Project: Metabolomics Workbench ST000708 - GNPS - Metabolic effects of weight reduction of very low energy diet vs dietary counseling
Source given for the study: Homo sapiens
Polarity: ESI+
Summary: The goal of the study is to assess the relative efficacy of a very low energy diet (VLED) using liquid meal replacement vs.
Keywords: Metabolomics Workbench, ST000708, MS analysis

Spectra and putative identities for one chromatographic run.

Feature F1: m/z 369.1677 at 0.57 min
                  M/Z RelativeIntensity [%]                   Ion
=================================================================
             105.0693                   100               C8H9+
              77.0384                    35               C6H5+
             236.9360                    27
             231.1150                    27
Interpretation: Composition C22H25O5+; not identified further. This ion alone may not settle the call.

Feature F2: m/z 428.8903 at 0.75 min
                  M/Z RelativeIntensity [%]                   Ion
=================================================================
             428.8877                   100 C9H16Cl6O4P+ precursor
             318.9200                    47
             208.9519                    32         C3H8Cl2O4P+
              98.9850                    31
             208.9799                     2
Interpretation: [M+H]+ of Tris(1,3-dichloro-2-propyl) phosphate (C9H15Cl6O4P); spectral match. O=P(OC(CCl)CCl)(OC(CCl)CCl)OC(CCl)CCl

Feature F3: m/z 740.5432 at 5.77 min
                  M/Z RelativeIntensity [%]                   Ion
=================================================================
             740.5422                   100 C38H79NO10P+ precursor
             551.5003                    16 C35H67O4+ (C3H12NO6P lost)
              88.1131                    13
             557.5013                     1
             350.3466                     1
             738.1681                     1
Interpretation: Precursor ion composition C38H79NO10P+; no structure assigned.

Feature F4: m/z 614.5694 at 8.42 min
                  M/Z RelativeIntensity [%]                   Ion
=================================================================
             579.5303                   100
             327.2882                    48           C20H39O3+
             614.5676                    31 C37H76NO5+ precursor
             341.3029                    11           C21H41O3+
             313.2733                    10           C19H37O3+
Interpretation: Lipid: DG 17:0_17:0 (C37H72O5, [M+NH4]+).
